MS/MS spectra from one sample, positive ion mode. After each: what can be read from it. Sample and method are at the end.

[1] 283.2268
251.200 100 C16H27O2+ (loss of CH4O)
95.085 92 C7H11+
141.091 89 C8H13O2+
81.070 65 C6H9+
109.101 61 C8H13+
99.080 39 C6H11O+
155.106 37 C9H15O2+
113.096 33 C7H13O+
135.117 30 C10H15+
121.101 24 C9H13+
85.101 20 C6H13+
97.065 19 C6H9O+
123.117 18 C9H15+
93.070 17 C7H9+
Interpretation: The ion is C17H31O3+. Confidence 0.98. Eluted at 5.8 min.

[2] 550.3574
339.289 100 C21H39O3+
265.252 97 C18H33O+
247.242 48 C18H31+
95.085 33 C7H11+
121.101 32 C9H13+
135.117 30 C10H15+
81.070 25 C6H9+
83.086 21 C6H11+
357.300 21 C21H41O4+
97.101 19 C7H13+
109.101 19 C8H13+
149.132 16 C11H17+
283.263 12 C18H35O2+
107.085 11 C8H11+
Interpretation: C27H52NO10+; most likely C27H48O10 as [M+NH4]+. No structure assigned. Confidence 0.99. Eluted at 5.5 min.
Chance of each structure for C27H48O10 [M+NH4]+: CCCCCCCCC=CCCCCCCCC(=O)OCC(O)COC1OC(C(=O)O)C(O)C(O)C1O (in silico): 0.06 | CCCCCCCCC=CCCCCCCCC(=O)OCC(CO)OC1OC(C(=O)O)C(O)C(O)C1O (in silico): 0.06 | something else: 0.88

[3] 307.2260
151.112 100 C10H15O+
307.227 83 C19H31O3+ precursor
275.200 11 C18H27O2+ (loss of CH4O)
137.096 7 C9H13O+
95.085 6 C7H11+
121.101 5 C9H13+
139.111 5 C9H15O+
119.086 5 C9H11+
109.101 4 C8H13+
165.127 4 C11H17O+
107.085 4 C8H11+
93.070 4
81.070 4
123.080 3
Interpretation: Formula only (level 4): ion C19H31O3+; adduct uncertain. Eluted at 5.4 min.

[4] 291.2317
93.070 100 C7H9+
121.101 81 C9H13+
135.117 74 C10H15+
107.085 69 C8H11+
79.054 63 C6H7+
291.232 56 C19H31O2+ precursor
149.133 50 C11H17+
81.070 46 C6H9+
95.086 33 C7H11+
91.054 26 C7H7+
109.101 23 C8H13+
119.086 20 C9H11+
147.117 18 C11H15+
133.101 17 C10H13+
Interpretation: The ion is C19H31O2+. Likely class: Fatty Acyls. Confidence 1.00. Eluted at 5.7 min.

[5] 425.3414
267.174 100 C19H23O+
109.101 40 C8H13+
407.331 35 C29H43O+ (loss of H2O)
425.342 30 C29H45O2+ precursor
83.086 27 C6H11+
127.112 25 C8H15O+
133.101 25 C10H13+
173.096 25 C12H13O+
269.191 20 C19H25O+
323.237 10 C23H31O+
81.070 10 C6H9+
137.132 9 C10H17+
227.143 9 C16H19O+
199.112 8 C14H15O+
Interpretation: The ion is C29H45O2+. Likely class: Steroids and steroid derivatives. Confidence 1.00. Eluted at 5.6 min.

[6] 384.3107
321.242 100 C20H33O3+ (loss of C2H9NO)
289.216 91 C19H29O2+ (loss of C3H13NO2)
165.127 33 C11H17O+
307.227 22 C19H31O3+ (loss of C3H11NO)
261.222 14
99.080 12 C6H11O+
137.096 9 C9H13O+
279.231 8 C18H31O2+
181.158 8 C12H21O+
81.070 8 C6H9+
177.128 7 C12H17O+
95.086 7 C7H11+
163.111 6 C11H15O+
289.184 5
Interpretation: C22H42NO4+; most likely C22H38O4 as [M+NH4]+. No structure assigned. Confidence 0.96. Eluted at 5.8 min.

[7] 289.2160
289.216 100 C19H29O2+ precursor
177.127 32 C12H17O+
90.977 31
261.222 27 C18H29O+ (loss of CO)
119.086 23 C9H11+
163.112 20 C11H15O+
105.070 19 C8H9+
107.085 18 C8H11+
133.101 16 C10H13+
121.065 14 C8H9O+
161.132 13 C12H17+
135.081 13 C9H11O+
81.070 13 C6H9+
147.117 11 C11H15+
Interpretation: The ion is C19H29O2+. Confidence 1.00. Eluted at 5.8 min.

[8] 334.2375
119.085 100 C9H11+
179.107 65 C11H15O2+
161.096 55 C11H13O+
117.070 44 C9H9+
91.054 44 C7H7+
79.054 26 C6H7+
133.101 21 C10H13+
105.070 20 C8H9+
143.085 17 C11H11+
93.070 10 C7H9+
81.070 8 C6H9+
131.086 7 C10H11+
177.091 5 C11H13O2+
121.101 5 C9H13+
Interpretation: The ion is C20H32NO3+. Confidence 1.00. Eluted at 5.7 min.

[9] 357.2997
339.289 100 C21H39O3+ (loss of H2O)
121.101 93 C9H13+
265.253 91 C18H33O+ (loss of C3H8O3)
95.085 86 C7H11+
247.242 84 C18H31+
135.117 83 C10H15+
81.070 69 C6H9+
83.086 65 C6H11+
109.101 57 C8H13+
97.101 50 C7H13+
149.132 38 C11H17+
107.085 36 C8H11+
93.070 31 C7H9+
123.117 20 C9H15+
Interpretation: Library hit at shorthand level: MG 18:1 | C21H40O4 | [M+H]+. Belongs to monoacylglycerol. Eluted at 5.5 min.

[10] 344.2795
76.039 100 C2H6NO2+
326.269 32 C19H36NO3+ (loss of H2O)
121.101 17 C9H13+
97.101 15 C7H13+
95.086 14 C7H11+
135.117 13 C10H15+
83.085 10 C6H11+
107.086 10 C8H11+
233.227 9 C17H29+
149.132 8 C11H17+
81.070 8 C6H9+
109.101 7 C8H13+
251.238 7 C17H31O+ (loss of C2H7NO3)
79.054 6 C6H7+
Interpretation: The ion is C19H38NO4+. Likely class: Carboxylic acids and derivatives. Confidence 1.00. Eluted at 5.5 min.

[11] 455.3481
130.050 100 C5H8NO3+
84.045 37 C4H6NO+
147.076 29 C5H11N2O3+
129.066 19 C5H9N2O2+
101.071 9 C4H9N2O+
291.268 7 C20H35O+
83.061 5 C4H7N2+
95.086 5 C7H11+
308.295 4
102.055 4
437.337 3
420.311 3
326.306 3
273.258 3
Interpretation: C25H47N2O5+; most likely C25H46N2O5 as [M+H]+. No structure assigned. Likely class: Carboxylic acids and derivatives. Confidence 0.92. Eluted at 5.5 min.

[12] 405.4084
405.409 100 C28H53O+ precursor
95.085 62 C7H11+
81.070 55 C6H9+
83.086 37 C6H11+
109.101 36 C8H13+
97.101 34 C7H13+
387.400 19 C28H51+ (loss of H2O)
123.117 18 C9H15+
111.117 12 C8H15+
121.101 11 C9H13+
135.117 11 C10H15+
79.054 9 C6H7+
93.070 9 C7H9+
107.086 8 C8H11+
Interpretation: The ion is C28H53O+. Confidence 0.95. Eluted at 5.7 min.

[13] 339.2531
289.216 100 C19H29O2+ (loss of CH6O2)
321.242 84 C20H33O3+ (loss of H2O)
165.127 72 C11H17O+
261.221 29 C18H29O+ (loss of C2H6O3)
307.227 27 C19H31O3+ (loss of CH4O)
99.080 21 C6H11O+
181.158 20 C12H21O+
95.085 16 C7H11+
81.070 15 C6H9+
109.065 14 C7H9O+
177.127 13 C12H17O+
279.232 10 C18H31O2+ (loss of C2H4O2)
119.085 9 C9H11+
107.085 9 C8H11+
Interpretation: C20H35O4+; most likely C20H34O4 as [M+H]+. No structure assigned. Confidence 0.99. Eluted at 5.9 min.

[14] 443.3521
443.351 100 C29H47O3+ precursor
109.101 34 C8H13+
425.340 24 C29H45O2+ (loss of H2O)
407.331 19 C29H43O+ (loss of 2 H2O)
127.111 17 C8H15O+
269.190 14 C19H25O+
83.086 13 C6H11+
173.096 10 C12H13O+
267.175 7
211.149 7 C16H19+
97.065 7 C6H9O+
133.101 6 C10H13+
157.101 5 C12H13+
227.143 5 C16H19O+
Interpretation: The ion is C29H47O3+. Likely class: Steroids and steroid derivatives. Confidence 1.00. Eluted at 5.6 min.

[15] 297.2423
279.232 100 C18H31O2+ (loss of H2O)
95.086 98 C7H11+
81.070 86 C6H9+
109.101 77 C8H13+
125.096 37 C8H13O+
121.101 36 C9H13+
123.117 30 C9H15+
107.085 25 C8H11+
135.117 24 C10H15+
93.070 20 C7H9+
83.086 17 C6H11+
251.236 17 C17H31O+ (loss of CH2O2)
261.221 15 C18H29O+ (loss of 2 H2O)
97.101 14 C7H13+
Interpretation: The ion is C18H33O3+. Confidence 1.00. Eluted at 5.5 min.

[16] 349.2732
349.273 100 C22H37O3+ precursor
179.143 73 C12H19O+
123.080 20 C8H11O+
293.210 13 C18H29O3+ (loss of C4H8)
331.263 7 C22H35O2+ (loss of H2O)
95.085 6 C7H11+
81.070 4 C6H9+
151.112 4 C10H15O+
107.085 4 C8H11+
119.086 3 C9H11+
137.096 3 C9H13O+
109.101 3 C8H13+
133.101 3 C10H13+
121.101 3
Interpretation: The ion is C22H37O3+. Confidence 1.00. Eluted at 5.7 min.

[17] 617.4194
109.101 100 C8H13+
147.080 15 C10H11O+
135.080 13 C9H11O+
121.101 12 C9H13+
119.086 11 C9H11+
157.101 10 C12H13+
107.085 9 C8H11+
145.101 9 C11H13+
159.081 8 C11H11O+
161.096 8 C11H13O+
167.107 7
105.070 7 C8H9+
133.101 7 C10H13+
93.070 7 C7H9+
Interpretation: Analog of Fucoxanthin (CC(=O)OC1CC(C)(C)C(=C=CC(C)=CC=CC(C)=CC=CC=C(C)C=CC=C(C)C(=O)CC23OC2(C)CC(O)CC3(C)C)C(C)(O)C1); mass difference -42.0106, -C2H2O. (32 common, 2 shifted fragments) Formula C40H56O5, [M+H]+. Suggests an acetyl group removed. The link is tentative. Eluted at 5.5 min.

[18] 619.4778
95.085 100 C7H11+
109.101 85 C8H13+
403.394 76
81.070 53 C6H9+
385.383 52
97.101 46 C7H13+
421.404 42 C28H53O2+
83.086 33 C6H11+
121.101 33 C9H13+
123.117 31 C9H15+
135.117 28 C10H15+
111.117 26 C8H15+
107.086 20 C8H11+
93.070 20 C7H9+
Interpretation: C34H67O9+; most likely C34H66O9 as [M+H]+. No structure assigned. Confidence 0.94. Eluted at 5.8 min.

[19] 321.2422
165.127 100 C11H17O+
321.242 65 C20H33O3+ precursor
289.216 63 C19H29O2+ (loss of CH4O)
109.065 13 C7H9O+
261.221 12 C18H29O+ (loss of C2H4O2)
177.127 10 C12H17O+
95.085 8 C7H11+
119.085 7 C9H11+
137.096 7 C9H13O+
81.070 7 C6H9+
191.143 6 C13H19O+
107.086 5 C8H11+
105.070 5 C8H9+
271.206 5 C19H27O+ (loss of CH6O2)
Interpretation: The ion is C20H33O3+. Confidence 0.92. Eluted at 5.9 min.

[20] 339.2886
339.289 100 C21H39O3+ precursor
95.085 45 C7H11+
81.070 36 C6H9+
83.085 34 C6H11+
109.101 30 C8H13+
97.101 29 C7H13+
265.253 28 C18H33O+ (loss of C3H6O2)
121.101 23 C9H13+
135.117 20 C10H15+
111.117 15 C8H15+
93.070 13 C7H9+
149.132 13 C11H17+
107.085 12 C8H11+
247.241 12 C18H31+ (loss of C3H8O3)
Interpretation: The ion is C21H39O3+. Likely class: Glycerolipids. Confidence 1.00. Eluted at 5.5 min.

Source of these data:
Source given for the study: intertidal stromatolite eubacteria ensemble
Instrument: Q Exactive
Study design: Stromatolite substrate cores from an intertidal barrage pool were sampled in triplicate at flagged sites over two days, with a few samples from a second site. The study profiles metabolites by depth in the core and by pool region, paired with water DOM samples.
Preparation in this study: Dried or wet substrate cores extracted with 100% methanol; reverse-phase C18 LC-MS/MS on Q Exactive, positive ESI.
Extract: methanol (100%)
Method: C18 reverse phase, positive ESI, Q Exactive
Core depth: top
Material: stromatolite substrate core
Title: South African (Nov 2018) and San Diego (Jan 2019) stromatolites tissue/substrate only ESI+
